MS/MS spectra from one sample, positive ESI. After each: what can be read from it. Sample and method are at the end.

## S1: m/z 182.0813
182.0817:0.56 precursor
165.1027:0.16
165.0551:0.19 C9H9O3+ (loss of NH3)
164.1070:0.01
164.0710:0.19
155.1181:0.01
154.0866:0.06
147.0444:0.05 C9H7O2+ (loss of H2O + NH3)
146.0604:0.01
141.9592:0.01
140.0706:0.01
137.0797:0.02
137.0609:0.01
136.1127:0.01
136.0760:1.00 C8H10NO+ (loss of CH2O2)
135.0921:0.03
123.0921:0.05
123.0446:0.06 C7H7O2+ (loss of C2H5NO)
122.0605:0.03
119.0496:0.13 C8H7O+ (loss of CH5NO2)
113.9644:0.02
111.0447:0.02
98.0607:0.04
97.0290:0.04
86.0607:0.04
70.0659:0.03
69.0344:0.01
Interpretation: Tentative: Tyrosine (C9H11NO3, [M+H]+), NC(Cc1ccc(O)cc1)C(=O)O, or a close isomer. Alternative with the same formula: o-Tyrosine (NC(Cc1ccccc1O)C(=O)O). It comes off at 5.3 min.

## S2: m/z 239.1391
239.1393:1.00 precursor
222.1121:0.03
222.0734:0.01
221.1297:0.01 C12H17N2O2+ (loss of H2O)
221.0931:0.04
204.1021:0.02 C12H14NO2+ (loss of H2O + NH3)
203.0817:0.01
194.1171:0.01
194.0824:0.01 C10H12NO3+ (loss of C2H7N)
193.0976:0.06 C10H13N2O2+ (loss of C2H6O)
193.0689:0.02
182.0817:0.11 C9H12NO3+ (loss of C3H7N)
179.1184:0.03 C10H15N2O+ (loss of C2H4O2)
167.0706:0.04 C9H11O3+ (loss of C3H8N2)
165.0551:0.07 C9H9O3+ (loss of C3H10N2)
162.0918:0.01
161.0713:0.01 C9H9N2O+ (loss of C3H10O2)
145.0499:0.02
140.0346:0.14 C6H6NO3+ (loss of C6H13N)
137.1077:0.17 C8H13N2+
136.0761:0.11 C8H10NO+
126.0918:0.04 C7H12NO+
122.0967:0.01 C8H12N+
122.0241:0.01 C6H4NO2+
114.0917:0.01 C6H12NO+
114.0668:0.01
112.0764:0.02 C6H10NO+
110.0607:0.01 C6H8NO+
100.0762:0.01 C5H10NO+
96.0449:0.01 C5H6NO+
89.0604:0.01
86.0608:0.01 C4H8NO+
84.0816:0.01 C5H10N+
81.0342:0.03 C5H5O+
74.0609:0.01 C3H8NO+
70.0659:0.01 C4H8N+
Interpretation: The ion is C12H19N2O3+. It comes off at 5.3 min.
Structure candidates for C12H18N2O3 [M+H]+, most likely first: NCCCNC(Cc1ccc(O)cc1)C(=O)O 15%; something else 85%

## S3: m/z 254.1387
254.1395:1.00 precursor
237.1257:0.07
236.1292:0.14 C13H18NO3+ (loss of H2O)
236.0928:0.14
218.1178:0.08 C13H16NO2+ (loss of 2 H2O)
208.0973:0.12 C11H14NO3+ (loss of C2H6O)
208.0624:0.06
195.1133:0.12
194.0813:0.04 C10H12NO3+ (loss of C3H8O)
190.0866:0.06 C11H12NO2+ (loss of C2H8O2)
183.0854:0.09
182.0815:0.05 C9H12NO3+ (loss of C4H8O)
177.1034:0.05
176.1077:0.11 C11H14NO+ (loss of C2H6O3)
168.0661:0.28 C8H10NO3+ (loss of C5H10O)
167.0708:0.09 C9H11O3+ (loss of C4H9NO)
166.0867:0.12 C9H12NO2+ (loss of C4H8O2)
156.0774:0.09
138.0553:0.05 C7H8NO2+
126.0553:0.05 C6H8NO2+
125.0603:0.14 C7H9O2+
124.0762:0.08 C7H10NO+
123.0446:0.07 C7H7O2+
121.0848:0.18
121.0653:0.04 C8H9O+
120.0813:0.12 C8H10N+
116.0713:0.04 C5H10NO2+
113.0604:0.07 C6H9O2+
110.0719:0.06
98.0607:0.09 C5H8NO+
88.0764:0.26 C4H10NO+
87.0449:0.15 C4H7O2+
86.0608:0.05 C4H8NO+
85.0292:0.05 C4H5O2+
81.0343:0.04 C5H5O+
70.0659:0.15 C4H8N+
Interpretation: The ion is C13H20NO4+. It comes off at 5.3 min.

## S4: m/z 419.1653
401.1538:0.04
369.1324:0.02
287.1260:0.09 C12H19N2O6+
257.1179:0.03
227.1041:0.02
215.1397:0.04 C10H19N2O3+
205.0823:0.04 C7H13N2O5+
204.0865:0.03
187.1449:0.07 C9H19N2O2+
186.0764:0.04
168.0660:0.24 C8H10NO3+
159.0770:0.03
156.0774:0.02
148.0608:0.05 C5H10NO4+
146.0818:0.03
144.1023:0.16 C7H14NO2+
144.0665:0.03
142.1227:0.03
138.0555:1.00 C7H8NO2+
129.1026:0.02
127.0396:0.03
126.0555:0.13 C6H8NO2+
116.0713:0.05 C5H10NO2+
110.0718:0.08
102.0554:0.03
98.0608:0.04 C5H8NO+
97.0293:0.04
96.0448:0.03
86.0972:0.13 C5H12N+
85.0292:0.03
84.0815:0.04
84.0453:0.04 C4H6NO+
81.0341:0.03
73.0293:0.04
72.0816:0.07 C4H10N+
70.0660:0.11 C4H8N+
Interpretation: The ion is C17H27N2O10+. Another ion of the same compound would help confirm this. It comes off at 5.3 min.

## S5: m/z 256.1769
256.1775:1.00 precursor
239.1512:0.16 C11H19N4O2+ (loss of NH3)
239.1067:0.03
238.1081:0.35
238.0723:0.07
220.0973:0.08
220.0609:0.02
214.1080:0.02
210.1122:0.11 C9H14N4O2+•
210.0757:0.04
202.0865:0.05
198.1326:0.03
197.1289:0.72 C10H17N2O2+ (loss of CH5N3)
196.1448:0.02
196.0973:0.07
192.1023:0.09 C9H12N4O+•
192.0655:0.03
178.0866:0.06
169.1340:0.04 C9H17N2O+ (loss of C2H5N3O)
168.0659:0.04
148.0761:0.03 C9H10NO+
142.0502:0.04
138.0554:0.03 C7H8NO2+
130.0502:0.03
127.0395:0.03
122.0606:0.05 C7H8NO+
112.0396:0.11 C5H6NO2+
110.0717:0.02
109.0289:0.02
97.0291:0.09 C5H5O2+
86.0971:0.02
84.0816:0.02
84.0451:0.03
72.0815:0.03
70.0659:0.08 C4H8N+
60.0564:0.03
Interpretation: Ion C11H22N5O2+, likely [M+H]+ of C11H21N5O2; structure open. Class: Carboxylic acids and derivatives. It comes off at 5.3 min.

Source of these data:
Source given for the study: cereal vinegar sediment (food)
MS platform: Q Exactive HF-X
Preparation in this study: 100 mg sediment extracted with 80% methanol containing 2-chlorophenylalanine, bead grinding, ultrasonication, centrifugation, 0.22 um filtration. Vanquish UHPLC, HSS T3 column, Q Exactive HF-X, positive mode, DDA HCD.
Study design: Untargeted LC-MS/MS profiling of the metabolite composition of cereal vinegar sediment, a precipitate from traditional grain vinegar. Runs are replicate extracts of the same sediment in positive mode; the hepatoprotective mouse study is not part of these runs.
Method: positive mode, HSS T3, Q Exactive HF-X
Extract: 80% methanol
Material: cereal vinegar sediment
Title: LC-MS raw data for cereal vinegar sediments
